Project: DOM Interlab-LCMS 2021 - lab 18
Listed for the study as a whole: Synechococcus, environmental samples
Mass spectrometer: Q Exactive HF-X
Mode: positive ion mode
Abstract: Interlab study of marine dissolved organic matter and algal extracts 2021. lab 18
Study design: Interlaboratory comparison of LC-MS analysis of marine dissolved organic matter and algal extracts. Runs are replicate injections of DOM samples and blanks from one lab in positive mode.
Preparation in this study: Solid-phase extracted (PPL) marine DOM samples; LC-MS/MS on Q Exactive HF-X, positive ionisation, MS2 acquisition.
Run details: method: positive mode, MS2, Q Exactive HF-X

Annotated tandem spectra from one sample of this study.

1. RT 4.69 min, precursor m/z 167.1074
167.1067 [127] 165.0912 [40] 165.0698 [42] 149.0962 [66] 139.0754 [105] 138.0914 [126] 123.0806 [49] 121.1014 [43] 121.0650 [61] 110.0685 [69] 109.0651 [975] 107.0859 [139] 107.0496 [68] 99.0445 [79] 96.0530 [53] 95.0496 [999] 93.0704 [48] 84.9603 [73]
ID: The ion is C10H15O2+. (p = 1.00)

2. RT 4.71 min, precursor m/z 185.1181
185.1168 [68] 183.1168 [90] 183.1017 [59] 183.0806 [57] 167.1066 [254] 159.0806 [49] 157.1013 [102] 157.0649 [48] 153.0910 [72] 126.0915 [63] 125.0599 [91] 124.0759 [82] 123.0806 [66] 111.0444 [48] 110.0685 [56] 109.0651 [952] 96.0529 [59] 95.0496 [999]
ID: The ion is C10H17O3+. (p = 1.00)

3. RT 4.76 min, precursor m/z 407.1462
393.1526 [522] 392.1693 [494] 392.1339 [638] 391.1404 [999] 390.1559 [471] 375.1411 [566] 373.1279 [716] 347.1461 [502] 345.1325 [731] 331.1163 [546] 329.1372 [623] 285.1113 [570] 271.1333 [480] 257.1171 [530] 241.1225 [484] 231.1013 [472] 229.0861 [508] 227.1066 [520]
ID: Not annotated.

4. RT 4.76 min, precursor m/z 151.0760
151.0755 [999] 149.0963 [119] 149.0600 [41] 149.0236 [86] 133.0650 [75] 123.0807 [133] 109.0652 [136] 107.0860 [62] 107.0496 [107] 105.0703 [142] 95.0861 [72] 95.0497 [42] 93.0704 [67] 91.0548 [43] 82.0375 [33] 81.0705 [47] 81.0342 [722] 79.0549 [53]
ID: The ion is C9H11O2+. (p = 0.98)

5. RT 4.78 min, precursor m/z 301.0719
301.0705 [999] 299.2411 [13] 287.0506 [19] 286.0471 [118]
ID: The ion is C16H13O6+. Class: Flavonoids. (p = 1.00)

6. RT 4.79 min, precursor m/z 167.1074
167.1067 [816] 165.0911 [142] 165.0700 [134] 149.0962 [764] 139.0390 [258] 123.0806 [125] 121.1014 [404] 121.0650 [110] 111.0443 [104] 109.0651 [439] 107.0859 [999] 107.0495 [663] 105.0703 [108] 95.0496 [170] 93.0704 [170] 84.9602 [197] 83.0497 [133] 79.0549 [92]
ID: Fragments: 149.0962 C10H13O+, 109.0651 C7H9O+, 107.0859 C8H11+, 107.0495 C7H7O+. The ion is C10H15O2+. (p = 1.00)

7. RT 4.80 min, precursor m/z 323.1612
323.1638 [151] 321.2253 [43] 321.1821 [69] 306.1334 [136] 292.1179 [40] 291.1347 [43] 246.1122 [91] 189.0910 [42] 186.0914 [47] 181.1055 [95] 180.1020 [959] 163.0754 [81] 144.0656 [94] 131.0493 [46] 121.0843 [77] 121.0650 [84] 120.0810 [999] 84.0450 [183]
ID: Likely formula C16H22N2O5 ([M+H]+, ion C16H23N2O5+). Class: Carboxylic acids and derivatives. (p = 0.96).
Possible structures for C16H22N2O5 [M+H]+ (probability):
COC(=O)C(N)CCC(=O)NC(Cc1ccccc1)C(=O)OC (in silico), p=0.19
other, p=0.81

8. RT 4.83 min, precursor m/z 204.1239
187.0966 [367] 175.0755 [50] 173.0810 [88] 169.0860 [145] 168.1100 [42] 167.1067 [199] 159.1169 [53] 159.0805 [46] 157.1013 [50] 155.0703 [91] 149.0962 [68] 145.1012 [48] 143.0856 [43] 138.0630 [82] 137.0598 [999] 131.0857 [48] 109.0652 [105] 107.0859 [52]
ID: Likely formula C9H14O4 ([M+NH4]+, ion C9H18NO4+). (p = 0.99)

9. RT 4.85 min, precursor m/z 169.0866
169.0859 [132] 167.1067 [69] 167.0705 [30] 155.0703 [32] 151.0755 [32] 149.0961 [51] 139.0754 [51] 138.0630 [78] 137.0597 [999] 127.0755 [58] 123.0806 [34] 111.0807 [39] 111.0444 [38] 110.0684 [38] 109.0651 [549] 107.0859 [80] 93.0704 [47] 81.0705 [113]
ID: Main product ions: 137.0597 C8H9O2+, 109.0651 C7H9O+. The ion is C9H13O3+. (p = 0.99)

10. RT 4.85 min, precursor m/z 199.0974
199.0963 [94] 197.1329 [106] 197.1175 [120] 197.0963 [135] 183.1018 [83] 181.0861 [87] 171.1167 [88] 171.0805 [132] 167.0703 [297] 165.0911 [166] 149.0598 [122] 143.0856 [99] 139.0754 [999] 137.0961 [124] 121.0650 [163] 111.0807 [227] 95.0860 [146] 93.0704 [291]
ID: The ion is C10H15O4+. (p = 0.99)

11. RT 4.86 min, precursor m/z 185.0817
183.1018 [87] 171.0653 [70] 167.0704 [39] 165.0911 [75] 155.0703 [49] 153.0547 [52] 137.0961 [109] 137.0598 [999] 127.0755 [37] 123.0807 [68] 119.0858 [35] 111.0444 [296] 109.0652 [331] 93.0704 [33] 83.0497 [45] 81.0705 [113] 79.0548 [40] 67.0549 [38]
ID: Likely formula C9H12O4 ([M+H]+, ion C9H13O4+). (p = 0.86)

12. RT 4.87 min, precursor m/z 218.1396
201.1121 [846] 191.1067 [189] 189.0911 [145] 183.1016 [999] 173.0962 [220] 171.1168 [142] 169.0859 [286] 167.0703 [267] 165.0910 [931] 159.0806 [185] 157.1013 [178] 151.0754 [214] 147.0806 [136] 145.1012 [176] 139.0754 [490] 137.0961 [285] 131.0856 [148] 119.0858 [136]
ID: The ion is C10H20NO4+. (p = 0.99)

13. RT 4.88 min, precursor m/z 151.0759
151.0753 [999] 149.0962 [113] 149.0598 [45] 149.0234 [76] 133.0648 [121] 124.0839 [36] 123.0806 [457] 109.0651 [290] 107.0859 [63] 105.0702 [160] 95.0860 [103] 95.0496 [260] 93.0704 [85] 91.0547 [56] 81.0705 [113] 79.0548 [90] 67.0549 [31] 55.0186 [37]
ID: The ion is C9H11O2+. (p = 1.00) Co-elutes with 12, which gives this ion as a fragment: possibly formed in the source.

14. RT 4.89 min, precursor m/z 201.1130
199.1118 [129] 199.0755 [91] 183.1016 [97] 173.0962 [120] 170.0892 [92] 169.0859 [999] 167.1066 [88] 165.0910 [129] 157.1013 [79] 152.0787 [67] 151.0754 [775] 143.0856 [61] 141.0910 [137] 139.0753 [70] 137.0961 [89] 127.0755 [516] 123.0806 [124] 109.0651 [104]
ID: The ion is C10H17O4+. (p = 1.00)

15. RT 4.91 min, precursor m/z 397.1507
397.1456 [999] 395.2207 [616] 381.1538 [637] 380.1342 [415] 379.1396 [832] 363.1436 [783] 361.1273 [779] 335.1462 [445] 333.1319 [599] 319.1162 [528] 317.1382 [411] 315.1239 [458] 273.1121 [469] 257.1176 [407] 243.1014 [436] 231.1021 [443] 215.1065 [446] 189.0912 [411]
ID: Unassigned.

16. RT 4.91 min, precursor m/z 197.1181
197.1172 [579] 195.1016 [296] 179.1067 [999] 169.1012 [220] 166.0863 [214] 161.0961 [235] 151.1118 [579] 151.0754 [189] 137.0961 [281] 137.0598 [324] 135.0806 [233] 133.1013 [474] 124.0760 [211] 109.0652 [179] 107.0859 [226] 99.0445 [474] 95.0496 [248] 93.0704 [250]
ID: Fragments: 179.1067 C11H15O2+, 151.1118 C10H15O+, 133.1013 C10H13+, 99.0445 C5H7O2+. The ion is C11H17O3+. (p = 1.00)

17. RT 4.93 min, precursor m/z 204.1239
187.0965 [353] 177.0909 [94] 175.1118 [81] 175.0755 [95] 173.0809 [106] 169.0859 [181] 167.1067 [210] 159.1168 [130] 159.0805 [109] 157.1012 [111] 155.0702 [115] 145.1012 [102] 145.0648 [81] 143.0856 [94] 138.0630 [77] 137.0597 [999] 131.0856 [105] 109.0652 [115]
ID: Likely formula C9H14O4 ([M+NH4]+, ion C9H18NO4+). (p = 0.99)

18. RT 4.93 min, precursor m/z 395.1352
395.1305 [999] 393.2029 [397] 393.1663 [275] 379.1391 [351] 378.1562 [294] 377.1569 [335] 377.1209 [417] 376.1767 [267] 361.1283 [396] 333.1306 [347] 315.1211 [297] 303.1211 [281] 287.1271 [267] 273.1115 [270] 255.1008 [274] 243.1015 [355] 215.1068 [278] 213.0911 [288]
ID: Not annotated.

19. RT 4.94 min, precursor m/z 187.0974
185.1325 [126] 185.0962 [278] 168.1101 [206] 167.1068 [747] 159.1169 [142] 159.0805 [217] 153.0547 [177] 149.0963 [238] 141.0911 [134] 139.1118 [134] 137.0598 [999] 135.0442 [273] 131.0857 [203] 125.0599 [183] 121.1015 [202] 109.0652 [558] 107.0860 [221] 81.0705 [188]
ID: Peaks explained: 137.0598 C8H9O2+, 135.0442 C8H7O2+, 125.0599 C7H9O2+, 109.0652 C7H9O+, 107.0860 C8H11+, 81.0705 C6H9+. Likely formula C9H14O4 ([M+H]+, ion C9H15O4+). (p = 0.96)

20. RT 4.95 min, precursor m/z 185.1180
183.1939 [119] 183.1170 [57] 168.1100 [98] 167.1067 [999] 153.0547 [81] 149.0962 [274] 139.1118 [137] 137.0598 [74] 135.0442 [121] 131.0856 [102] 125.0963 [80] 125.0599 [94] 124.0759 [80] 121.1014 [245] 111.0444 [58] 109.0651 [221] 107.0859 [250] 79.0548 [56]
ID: Fragments: 167.1067 C10H15O2+, 149.0962 C10H13O+, 107.0859 C8H11+. The ion is C10H17O3+. (p = 0.99)

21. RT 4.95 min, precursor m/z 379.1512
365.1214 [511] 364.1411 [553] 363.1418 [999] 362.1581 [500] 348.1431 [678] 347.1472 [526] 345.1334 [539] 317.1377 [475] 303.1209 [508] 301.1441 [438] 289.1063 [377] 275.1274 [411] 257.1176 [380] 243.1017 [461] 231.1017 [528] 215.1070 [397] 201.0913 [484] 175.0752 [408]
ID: No confident match or formula.

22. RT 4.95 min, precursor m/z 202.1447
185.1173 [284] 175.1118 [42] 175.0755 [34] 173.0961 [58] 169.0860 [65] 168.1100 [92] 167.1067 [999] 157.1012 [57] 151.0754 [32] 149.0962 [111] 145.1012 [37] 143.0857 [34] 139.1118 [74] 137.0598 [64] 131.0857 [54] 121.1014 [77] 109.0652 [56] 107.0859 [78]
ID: Peaks explained: 185.1173 C10H17O3+, 167.1067 C10H15O2+. Likely formula C10H16O3 ([M+NH4]+, ion C10H20NO3+). (p = 1.00)

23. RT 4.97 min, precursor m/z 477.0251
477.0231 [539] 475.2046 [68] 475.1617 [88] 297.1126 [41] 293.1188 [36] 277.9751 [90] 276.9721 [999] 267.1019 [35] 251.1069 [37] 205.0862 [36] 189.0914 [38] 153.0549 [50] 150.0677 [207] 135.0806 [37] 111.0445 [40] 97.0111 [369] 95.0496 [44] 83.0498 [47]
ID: Unknown.

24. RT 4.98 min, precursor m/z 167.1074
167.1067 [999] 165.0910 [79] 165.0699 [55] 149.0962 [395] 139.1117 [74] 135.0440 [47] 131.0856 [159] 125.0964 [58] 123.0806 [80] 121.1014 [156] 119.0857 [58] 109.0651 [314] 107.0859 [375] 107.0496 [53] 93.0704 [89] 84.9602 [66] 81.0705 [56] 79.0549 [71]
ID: The ion is C10H15O2+. (p = 1.00)

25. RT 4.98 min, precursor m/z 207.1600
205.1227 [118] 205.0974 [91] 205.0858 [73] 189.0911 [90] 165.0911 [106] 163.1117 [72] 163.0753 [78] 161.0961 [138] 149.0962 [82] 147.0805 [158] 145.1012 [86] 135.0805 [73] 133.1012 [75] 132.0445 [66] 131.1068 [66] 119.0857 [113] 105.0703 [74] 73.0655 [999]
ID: Fragments: 119.0857 C9H11+, 105.0703 C8H9+, 73.0655 C4H9O+. Likely formula C10H22O4 ([M+H]+, ion C10H23O4+). Class: Organooxygen compounds. (p = 0.90).
Possible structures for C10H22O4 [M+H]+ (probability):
COCC(C)OCC(C)OCC(C)O, p=0.22
2-[2-(2-methoxypropoxy)propoxy]propan-1-ol, COC(C)COC(C)COC(C)CO, p=0.03
other, p=0.75

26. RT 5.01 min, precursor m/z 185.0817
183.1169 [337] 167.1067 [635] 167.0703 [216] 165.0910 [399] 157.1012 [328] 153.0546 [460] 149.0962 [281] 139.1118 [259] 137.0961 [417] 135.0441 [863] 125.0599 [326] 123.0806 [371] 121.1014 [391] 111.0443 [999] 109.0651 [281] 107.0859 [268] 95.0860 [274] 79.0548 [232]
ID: The ion is C9H13O4+. (p = 1.00)

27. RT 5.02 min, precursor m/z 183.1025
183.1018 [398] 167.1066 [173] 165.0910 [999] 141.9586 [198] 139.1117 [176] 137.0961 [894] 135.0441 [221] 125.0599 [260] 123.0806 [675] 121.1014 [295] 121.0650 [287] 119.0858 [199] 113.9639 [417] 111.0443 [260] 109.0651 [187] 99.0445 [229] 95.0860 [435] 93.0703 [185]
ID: Main product ions: 165.0910 C10H13O2+, 137.0961 C9H13O+, 123.0806 C8H11O+, 121.1014 C9H13+, 121.0650 C8H9O+, 95.0860 C7H11+. Likely formula C10H14O3 ([M+H]+, ion C10H15O3+). (p = 0.76)

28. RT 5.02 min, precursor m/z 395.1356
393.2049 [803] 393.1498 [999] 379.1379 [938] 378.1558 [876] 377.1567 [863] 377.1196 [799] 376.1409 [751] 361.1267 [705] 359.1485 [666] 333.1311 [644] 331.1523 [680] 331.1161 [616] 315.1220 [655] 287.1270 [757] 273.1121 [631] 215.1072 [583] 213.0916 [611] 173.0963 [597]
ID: No annotation.

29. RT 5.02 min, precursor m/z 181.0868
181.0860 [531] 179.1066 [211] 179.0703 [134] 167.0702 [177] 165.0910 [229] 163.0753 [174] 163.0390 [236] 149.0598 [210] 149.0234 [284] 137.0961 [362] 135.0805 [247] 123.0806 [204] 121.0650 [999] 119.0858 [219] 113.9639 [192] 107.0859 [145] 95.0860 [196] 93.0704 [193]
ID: The ion is C10H13O3+. (p = 1.00)
